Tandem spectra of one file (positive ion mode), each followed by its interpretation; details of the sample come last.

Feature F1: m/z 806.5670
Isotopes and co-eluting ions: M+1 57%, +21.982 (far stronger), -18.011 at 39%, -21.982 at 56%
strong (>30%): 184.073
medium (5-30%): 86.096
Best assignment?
PC 38:6, C46H80NO8P, [M+H]+; phosphatidylcholine by its class-specific fragments. tR 772 s. Energy setting: 27.5.
Annotated peaks: m/z 86.096 C5H12N+

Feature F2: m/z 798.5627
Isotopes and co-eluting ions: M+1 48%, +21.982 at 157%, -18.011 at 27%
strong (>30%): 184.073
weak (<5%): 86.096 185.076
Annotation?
[M+H]+ of PC 36:4;O, C44H80NO9P. tR 775 s. Energy setting: 27.5.

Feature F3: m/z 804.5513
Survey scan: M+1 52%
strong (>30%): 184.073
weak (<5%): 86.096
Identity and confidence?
[M+H]+ of PC 38:7, C46H78NO8P. tR 791 s. Energy setting: 27.5.

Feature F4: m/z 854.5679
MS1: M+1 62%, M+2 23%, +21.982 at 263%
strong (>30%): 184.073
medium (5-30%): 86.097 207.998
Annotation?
PC 42:10, C50H80NO8P, [M+H]+; phosphatidylcholine by its class-specific fragments. Sum composition; the individual chains are not resolved. tR 789 s. Energy setting: 27.5.
Annotated peaks: m/z 86.097 C5H12N+

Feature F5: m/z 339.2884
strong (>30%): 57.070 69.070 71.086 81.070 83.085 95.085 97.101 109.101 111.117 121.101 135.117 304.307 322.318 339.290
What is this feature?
[M+H-H2O]+ of MG 18:1, C21H40O4. tR 794 s. Energy setting: 27.5.
Annotated peaks: m/z 57.070 C4H9+; m/z 69.070 C5H9+; m/z 71.086 C5H11+; m/z 81.070 C6H9+; m/z 83.085 C6H11+; m/z 95.085 C7H11+; m/z 97.101 C7H13+; m/z 109.101 C8H13+; m/z 111.117 C8H15+; m/z 121.101 C9H13+; m/z 135.117 C10H15+; m/z 339.290 precursor

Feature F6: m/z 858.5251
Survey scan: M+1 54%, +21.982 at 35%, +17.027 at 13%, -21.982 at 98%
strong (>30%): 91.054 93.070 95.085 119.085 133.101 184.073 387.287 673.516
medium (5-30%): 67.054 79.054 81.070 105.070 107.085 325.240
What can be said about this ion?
Level 3: PS 42:9 | C48H76NO10P | [M+H]+. tR 773 s. Energy setting: 27.5.
Annotated peaks: m/z 67.054 C5H7+; m/z 79.054 C6H7+; m/z 81.070 C6H9+; m/z 91.054 C7H7+; m/z 93.070 C7H9+; m/z 95.085 C7H11+; m/z 105.070 C8H9+; m/z 107.085 C8H11+; m/z 119.085 C9H11+; m/z 133.101 C10H13+; m/z 325.240 C22H31NO+•; m/z 387.287 C25H39O3+

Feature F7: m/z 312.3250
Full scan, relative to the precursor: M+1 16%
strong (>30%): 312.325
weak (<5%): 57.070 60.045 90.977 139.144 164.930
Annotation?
Likely formula C20H41NO ([M+H]+, ion C20H42NO+). tR 787 s. Energy setting: 27.5.
Annotated peaks: m/z 57.070 C4H9+; m/z 60.045 C2H6NO+; m/z 312.325 precursor
Candidates for C20H41NO [M+H]+, with the chance of each: N-octadecylacetamide, CCCCCCCCCCCCCCCCCCNC(C)=O, p=0.46; none of these, p=0.54

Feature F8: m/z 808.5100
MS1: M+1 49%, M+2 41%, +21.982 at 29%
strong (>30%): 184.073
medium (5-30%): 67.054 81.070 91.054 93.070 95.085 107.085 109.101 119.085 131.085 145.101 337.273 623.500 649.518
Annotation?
Likely formula C44H74NO10P ([M+H]+, ion C44H75NO10P+). Likely class: Glycerophospholipids. tR 774 s. Energy setting: 27.5.
Annotated peaks: m/z 67.054 C5H7+; m/z 81.070 C6H9+; m/z 91.054 C7H7+; m/z 93.070 C7H9+; m/z 95.085 C7H11+; m/z 107.085 C8H11+; m/z 109.101 C8H13+; m/z 119.085 C9H11+; m/z 131.085 C10H11+; m/z 145.101 C11H13+; m/z 337.273 C21H37O3+; m/z 649.518 C43H69O4+ (loss of CH6NO6P)

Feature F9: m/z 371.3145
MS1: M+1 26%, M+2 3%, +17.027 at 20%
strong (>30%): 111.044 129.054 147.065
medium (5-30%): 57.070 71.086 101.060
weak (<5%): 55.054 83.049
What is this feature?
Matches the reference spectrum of Di(2-ethylhexyl) adipate. Formula C22H42O4, ion [M+H]+, structure CCCCC(CC)COC(=O)CCCCC(=O)OCC(CC)CCCC. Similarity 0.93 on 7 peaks. tR 795 s. Energy setting: 27.5.
Annotated peaks: m/z 55.054 C4H7+; m/z 57.070 C4H9+; m/z 71.086 C5H11+; m/z 101.060 C5H9O2+; m/z 111.044 C6H7O2+; m/z 129.054 C6H9O3+; m/z 147.065 C6H11O4+

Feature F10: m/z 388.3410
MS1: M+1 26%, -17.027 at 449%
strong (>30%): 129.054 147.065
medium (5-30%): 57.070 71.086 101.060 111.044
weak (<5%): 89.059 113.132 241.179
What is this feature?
Ion formula C22H46NO4+; adduct and structure open. Likely class: Fatty Acyls. tR 796 s. Energy setting: 27.5.
Annotated peaks: m/z 57.070 C4H9+; m/z 71.086 C5H11+; m/z 101.060 C5H9O2+; m/z 111.044 C6H7O2+; m/z 129.054 C6H9O3+; m/z 147.065 C6H11O4+

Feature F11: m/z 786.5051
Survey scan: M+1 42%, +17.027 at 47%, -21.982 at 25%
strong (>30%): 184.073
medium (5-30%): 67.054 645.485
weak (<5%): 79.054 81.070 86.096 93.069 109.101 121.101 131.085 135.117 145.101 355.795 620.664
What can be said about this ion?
Ion formula C45H73NO8P+; adduct and structure open. tR 797 s. Energy setting: 27.5.
Annotated peaks: m/z 67.054 C5H7+; m/z 79.054 C6H7+; m/z 81.070 C6H9+; m/z 121.101 C9H13+

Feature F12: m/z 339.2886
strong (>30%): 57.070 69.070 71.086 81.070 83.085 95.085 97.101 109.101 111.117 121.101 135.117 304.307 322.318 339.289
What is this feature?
Ion formula C21H39O3+; adduct and structure open. tR 783 s. Energy setting: 27.5.
Annotated peaks: m/z 57.070 C4H9+; m/z 69.070 C5H9+; m/z 71.086 C5H11+; m/z 81.070 C6H9+; m/z 83.085 C6H11+; m/z 95.085 C7H11+; m/z 97.101 C7H13+; m/z 109.101 C8H13+; m/z 111.117 C8H15+; m/z 121.101 C9H13+; m/z 135.117 C10H15+; m/z 339.289 precursor

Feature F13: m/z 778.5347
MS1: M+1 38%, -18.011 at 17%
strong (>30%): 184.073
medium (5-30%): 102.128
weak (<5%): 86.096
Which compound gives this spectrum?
Likely formula C44H76NO8P ([M+H]+, ion C44H77NO8P+). tR 796 s. Energy setting: 27.5.
Annotated peaks: m/z 86.096 C5H12N+; m/z 102.128 C6H16N+

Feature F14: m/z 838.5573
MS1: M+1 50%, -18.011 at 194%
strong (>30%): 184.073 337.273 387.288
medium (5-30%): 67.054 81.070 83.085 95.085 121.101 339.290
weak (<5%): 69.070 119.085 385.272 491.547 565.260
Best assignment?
Ion formula C46H81NO10P+; adduct and structure open. Likely class: Glycerophospholipids. tR 777 s. Energy setting: 27.5.
Annotated peaks: m/z 67.054 C5H7+; m/z 69.070 C5H9+; m/z 81.070 C6H9+; m/z 83.085 C6H11+; m/z 95.085 C7H11+; m/z 119.085 C9H11+; m/z 121.101 C9H13+; m/z 337.273 C21H37O3+; m/z 339.290 C21H39O3+; m/z 387.288 C25H39O3+

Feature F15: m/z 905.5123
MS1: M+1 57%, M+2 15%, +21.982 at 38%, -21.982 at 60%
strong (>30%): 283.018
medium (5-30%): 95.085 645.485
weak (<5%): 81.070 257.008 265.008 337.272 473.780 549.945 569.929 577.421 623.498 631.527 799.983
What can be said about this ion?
[M+Na]+ of PI 38:6, C47H79O13P. tR 773 s. Energy setting: 27.5.
Annotated peaks: m/z 95.085 C7H11+; m/z 283.018 C6H13NaO9P+; m/z 337.272 C21H37O3+

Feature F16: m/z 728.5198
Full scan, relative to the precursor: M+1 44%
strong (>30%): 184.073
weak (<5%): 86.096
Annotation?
[M+H]+ of PC 32:3, C40H74NO8P. tR 792 s. Energy setting: 27.5.

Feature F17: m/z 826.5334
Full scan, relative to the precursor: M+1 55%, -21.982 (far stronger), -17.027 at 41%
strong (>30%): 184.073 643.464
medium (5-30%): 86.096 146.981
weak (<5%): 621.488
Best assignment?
Ion formula C46H78NNaO8P+; adduct and structure open. This ion alone may not settle the call. tR 791 s. Energy setting: 27.5.
Annotated peaks: m/z 86.096 C5H12N+; m/z 146.981 C2H5NaO4P+

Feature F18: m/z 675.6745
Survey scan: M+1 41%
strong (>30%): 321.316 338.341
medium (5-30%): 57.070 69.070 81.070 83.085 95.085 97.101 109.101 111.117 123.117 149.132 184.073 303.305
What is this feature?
Ion formula C44H87N2O2+; adduct and structure open. tR 774 s. Energy setting: 27.5.
Annotated peaks: m/z 57.070 C4H9+; m/z 69.070 C5H9+; m/z 81.070 C6H9+; m/z 83.085 C6H11+; m/z 95.085 C7H11+; m/z 97.101 C7H13+; m/z 109.101 C8H13+; m/z 111.117 C8H15+; m/z 123.117 C9H15+; m/z 149.132 C11H17+; m/z 303.305 C22H39+; m/z 321.316 C22H41O+; m/z 338.341 C22H44NO+

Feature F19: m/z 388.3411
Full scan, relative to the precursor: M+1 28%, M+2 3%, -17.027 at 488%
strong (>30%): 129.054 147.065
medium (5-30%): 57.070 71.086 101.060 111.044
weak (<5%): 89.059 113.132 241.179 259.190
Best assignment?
Ion formula C22H46NO4+; adduct and structure open. tR 785 s. Energy setting: 27.5.
Annotated peaks: m/z 57.070 C4H9+; m/z 71.086 C5H11+; m/z 101.060 C5H9O2+; m/z 111.044 C6H7O2+; m/z 129.054 C6H9O3+; m/z 147.065 C6H11O4+

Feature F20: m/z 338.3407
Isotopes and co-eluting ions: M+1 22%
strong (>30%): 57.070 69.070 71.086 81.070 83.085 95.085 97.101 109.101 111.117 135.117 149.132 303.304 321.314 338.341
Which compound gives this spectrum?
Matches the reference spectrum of FA 22:1 amide: C22H43NO, ion [M+H]+. tR 785 s. Energy setting: 27.5.
Annotated peaks: m/z 57.070 C4H9+; m/z 69.070 C5H9+; m/z 71.086 C5H11+; m/z 81.070 C6H9+; m/z 83.085 C6H11+; m/z 95.085 C7H11+; m/z 97.101 C7H13+; m/z 109.101 C8H13+; m/z 111.117 C8H15+; m/z 135.117 C10H15+; m/z 149.132 C11H17+ (loss of C11H27NO); m/z 303.304 C22H39+ (loss of H2O + NH3); m/z 321.314 C22H41O+ (loss of NH3); m/z 338.341 precursor

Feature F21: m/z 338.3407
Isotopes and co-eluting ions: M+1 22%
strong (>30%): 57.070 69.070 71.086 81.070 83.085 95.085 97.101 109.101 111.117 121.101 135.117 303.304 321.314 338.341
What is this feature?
[M+H]+ of FA 22:1 amide, C22H43NO; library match, given at the level the spectrum supports. tR 774 s. Energy setting: 27.5.
Annotated peaks: m/z 57.070 C4H9+; m/z 69.070 C5H9+; m/z 71.086 C5H11+; m/z 81.070 C6H9+; m/z 83.085 C6H11+; m/z 95.085 C7H11+; m/z 97.101 C7H13+; m/z 109.101 C8H13+; m/z 111.117 C8H15+; m/z 121.101 C9H13+; m/z 135.117 C10H15+; m/z 303.304 C22H39+ (loss of H2O + NH3); m/z 321.314 C22H41O+ (loss of NH3); m/z 338.341 precursor

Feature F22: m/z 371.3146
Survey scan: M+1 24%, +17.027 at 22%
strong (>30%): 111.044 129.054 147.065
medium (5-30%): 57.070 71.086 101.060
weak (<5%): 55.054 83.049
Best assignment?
Putatively Di(2-ethylhexyl) adipate (C22H42O4, [M+H]+): CCCCC(CC)COC(=O)CCCCC(=O)OCC(CC)CCCC. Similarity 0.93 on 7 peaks. tR 785 s. Energy setting: 27.5.
Annotated peaks: m/z 55.054 C4H7+; m/z 57.070 C4H9+; m/z 71.086 C5H11+; m/z 101.060 C5H9O2+; m/z 111.044 C6H7O2+; m/z 129.054 C6H9O3+; m/z 147.065 C6H11O4+

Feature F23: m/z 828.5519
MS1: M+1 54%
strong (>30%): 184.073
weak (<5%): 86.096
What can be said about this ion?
Likely formula C48H78NO8P ([M+H]+, ion C48H79NO8P+). tR 778 s. Energy setting: 27.5.
Annotated peaks: m/z 86.096 C5H12N+

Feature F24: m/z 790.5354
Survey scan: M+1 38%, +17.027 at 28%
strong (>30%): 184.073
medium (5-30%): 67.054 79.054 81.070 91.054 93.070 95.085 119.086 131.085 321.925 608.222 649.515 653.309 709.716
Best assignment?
Ion formula C45H77NO8P+; adduct and structure open. tR 784 s. Energy setting: 27.5.
Annotated peaks: m/z 67.054 C5H7+; m/z 79.054 C6H7+; m/z 81.070 C6H9+; m/z 91.054 C7H7+; m/z 93.070 C7H9+; m/z 95.085 C7H11+; m/z 119.086 C9H11+; m/z 131.085 C10H11+

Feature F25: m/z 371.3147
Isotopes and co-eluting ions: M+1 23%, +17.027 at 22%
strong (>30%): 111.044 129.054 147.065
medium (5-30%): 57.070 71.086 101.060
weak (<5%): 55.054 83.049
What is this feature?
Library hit: Di(2-ethylhexyl) adipate; C22H42O4; [M+H]+; CCCCC(CC)COC(=O)CCCCC(=O)OCC(CC)CCCC. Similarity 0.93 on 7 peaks. tR 774 s. Energy setting: 27.5.
Annotated peaks: m/z 55.054 C4H7+; m/z 57.070 C4H9+; m/z 71.086 C5H11+; m/z 101.060 C5H9O2+; m/z 111.044 C6H7O2+; m/z 129.054 C6H9O3+; m/z 147.065 C6H11O4+

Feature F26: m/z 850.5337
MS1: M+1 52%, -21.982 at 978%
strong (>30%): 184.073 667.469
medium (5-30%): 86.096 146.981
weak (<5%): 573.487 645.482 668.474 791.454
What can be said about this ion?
Ion formula C48H78NNaO8P+; adduct and structure open. tR 777 s. Energy setting: 27.5.
Annotated peaks: m/z 86.096 C5H12N+; m/z 146.981 C2H5NaO4P+; m/z 645.482 C34H71NaO7P+

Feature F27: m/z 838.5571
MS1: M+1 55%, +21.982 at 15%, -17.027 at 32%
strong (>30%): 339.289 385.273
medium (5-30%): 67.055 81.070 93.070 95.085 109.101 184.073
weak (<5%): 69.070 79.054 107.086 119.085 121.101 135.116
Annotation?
Ion formula C46H81NO10P+; adduct and structure open. tR 787 s. Energy setting: 27.5.
Annotated peaks: m/z 67.055 C5H7+; m/z 69.070 C5H9+; m/z 79.054 C6H7+; m/z 81.070 C6H9+; m/z 93.070 C7H9+; m/z 95.085 C7H11+; m/z 109.101 C8H13+; m/z 135.116 C10H15+; m/z 339.289 C21H39O3+; m/z 385.273 C25H37O3+

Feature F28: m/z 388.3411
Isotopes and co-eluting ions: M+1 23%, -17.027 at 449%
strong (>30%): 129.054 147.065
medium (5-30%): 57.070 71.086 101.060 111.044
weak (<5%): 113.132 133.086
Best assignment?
Ion formula C22H46NO4+; adduct and structure open. tR 775 s. Energy setting: 27.5.
Annotated peaks: m/z 57.070 C4H9+; m/z 71.086 C5H11+; m/z 101.060 C5H9O2+; m/z 111.044 C6H7O2+; m/z 129.054 C6H9O3+; m/z 147.065 C6H11O4+

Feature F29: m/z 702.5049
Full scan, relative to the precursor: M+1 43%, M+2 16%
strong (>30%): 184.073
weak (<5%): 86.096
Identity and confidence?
Likely formula C38H72NO8P ([M+H]+, ion C38H73NO8P+). Likely class: Glycerophospholipids. tR 784 s. Energy setting: 27.5.

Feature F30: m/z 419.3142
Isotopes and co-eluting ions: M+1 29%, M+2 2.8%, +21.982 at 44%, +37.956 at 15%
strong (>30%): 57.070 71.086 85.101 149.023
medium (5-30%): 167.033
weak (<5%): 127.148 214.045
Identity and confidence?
Ion C26H43O4+; neutral C26H42O4, RDBE 6; structure open. tR 787 s. Energy setting: 27.5.
Annotated peaks: m/z 57.070 C4H9+; m/z 71.086 C5H11+; m/z 85.101 C6H13+; m/z 127.148 C9H19+; m/z 149.023 C8H5O3+; m/z 167.033 C8H7O4+

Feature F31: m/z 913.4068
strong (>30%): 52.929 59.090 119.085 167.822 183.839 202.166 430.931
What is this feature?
Unknown. tR 790 s. Energy setting: 27.5.

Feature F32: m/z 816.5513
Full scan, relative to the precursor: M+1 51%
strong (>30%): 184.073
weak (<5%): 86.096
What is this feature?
Ion formula probably C47H79NO8P+. tR 787 s. Energy setting: 27.5.

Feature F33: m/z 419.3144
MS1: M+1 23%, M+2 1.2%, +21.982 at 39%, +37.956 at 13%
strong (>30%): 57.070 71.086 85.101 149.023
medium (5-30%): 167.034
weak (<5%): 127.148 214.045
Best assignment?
Level 4: C26H42O4 | [M+H]+. tR 776 s. Energy setting: 27.5.
Annotated peaks: m/z 57.070 C4H9+; m/z 71.086 C5H11+; m/z 85.101 C6H13+; m/z 127.148 C9H19+; m/z 149.023 C8H5O3+; m/z 167.034 C8H7O4+

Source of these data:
Acquired on: Thermo Q Exactive Orbitrap
Study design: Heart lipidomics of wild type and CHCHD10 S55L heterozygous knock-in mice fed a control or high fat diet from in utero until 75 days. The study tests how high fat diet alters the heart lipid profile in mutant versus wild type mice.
Sample metadata: method: positive mode; run type: pooled QC; genotype: WT; material: Heart; chromatography: Reversed phase; Imtakt Cadenza CD-C18 (150 x 2.1mm, 3um)
Project: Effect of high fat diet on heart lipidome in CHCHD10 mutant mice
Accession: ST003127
